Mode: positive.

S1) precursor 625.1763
MAIN PEAKS [over 25%]: 71.050; 85.030; 153.018 [C7H5O4+]; 229.050 [C13H9O4+]; 274.047 [C14H10O6+•]; 285.039 [C15H9O6+]; 302.042 [C15H10O7+•]; 317.065 [C16H13O7+]
OTHER PEAKS [up to 25%]: 57.035; 61.029 [C2H5O2+]; 69.034 [C4H5O+]; 81.034 [C5H5O+]; 92.026; 93.035; 97.029 [C5H5O2+]; 121.029 [C7H5O2+]; 139.039 [C7H7O3+]; 151.040; 165.018 [C8H5O4+]; 201.054 [C12H9O3+]; 203.033; 217.050 [C12H9O4+]; 218.057; 228.042 [C13H8O4+•]; 245.044 [C13H9O5+]; 246.052 [C13H10O5+•]; 257.044 [C14H9O5+]; 273.039 [C14H9O6+]
Annotation?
The ion is C28H33O16+.

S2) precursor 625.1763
MAIN PEAKS [over 25%]: 71.050; 85.029 [C4H5O2+]; 153.019 [C7H5O4+]; 229.049 [C13H9O4+]; 274.046; 285.040 [C15H9O6+]; 302.042 [C15H10O7+•]; 317.066 [C16H13O7+]
OTHER PEAKS [up to 25%]: 53.040; 57.035; 69.035; 81.034 [C5H5O+]; 92.025; 93.033; 97.030; 121.028 [C7H5O2+]; 139.039 [C7H7O3+]; 151.038; 165.020; 201.054; 203.034; 217.049; 228.043 [C13H8O4+•]; 231.029; 245.046; 246.051 [C13H10O5+•]; 257.043; 273.039 [C14H9O6+]
Annotation?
C28H32O16, seen as [M+H]+. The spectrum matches isorhamnetin-3-O-rutinoside, COc1cc(-c2oc3cc(O)cc(O)c3c(=O)c2OC2OC(COC3OC(C)C(O)C(O)C3O)C(O)C(O)C2O)ccc1O (MSI level 2). Could also be Isorhamnetin 3-O-neohesperidoside (COc1cc(-c2oc3cc(O)cc(O)c3c(=O)c2OC2OC(CO)C(O)C(O)C2OC2OC(C)C(O)C(O)C2O)ccc1O). Belongs to Phenylpropanoids and polyketides / Flavonoids.

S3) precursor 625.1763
MAIN PEAKS [over 25%]: 71.050; 85.030; 153.018 [C7H5O4+]; 229.049 [C13H9O4+]; 274.046; 285.039 [C15H9O6+]; 302.043 [C15H10O7+•]; 317.065 [C16H13O7+]
OTHER PEAKS [up to 25%]: 57.035; 61.030; 69.034 [C4H5O+]; 92.027; 93.034 [C6H5O+]; 97.030; 121.029 [C7H5O2+]; 126.032; 139.038 [C7H7O3+]; 151.040 [C8H7O3+]; 165.018 [C8H5O4+]; 203.032; 217.049 [C12H9O4+]; 218.056; 228.043 [C13H8O4+•]; 231.030; 245.045 [C13H9O5+]; 246.051 [C13H10O5+•]; 257.044 [C14H9O5+]; 273.039 [C14H9O6+]
Which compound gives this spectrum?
The ion is C28H33O16+.

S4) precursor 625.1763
MAIN PEAKS [over 25%]: 71.050 [C4H7O+]; 85.029 [C4H5O2+]; 153.018 [C7H5O4+]; 229.049 [C13H9O4+]; 274.047 [C14H10O6+•]; 285.038; 302.042 [C15H10O7+•]; 317.065 [C16H13O7+]
OTHER PEAKS [up to 25%]: 57.034 [C3H5O+]; 61.030; 69.036; 81.036; 92.026; 93.034 [C6H5O+]; 97.029 [C5H5O2+]; 121.028 [C7H5O2+]; 139.038 [C7H7O3+]; 151.039 [C8H7O3+]; 165.019; 201.055 [C12H9O3+]; 203.031; 217.049 [C12H9O4+]; 218.058; 228.040; 245.045 [C13H9O5+]; 246.052 [C13H10O5+•]; 257.043; 273.040 [C14H9O6+]
Annotation?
The ion is C28H33O16+.

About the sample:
Organism: Ginkgo biloba
Acquired on: 6520B Q-TOF LC/MS
Sample metadata: run type: standard; material: isorhamnetin 3-O-rutinoside
Data set: MS/MS spectra of 48 purified compounds from Ginkgo Biloba
Tags: Purified compounds from Ginkgo Biloba
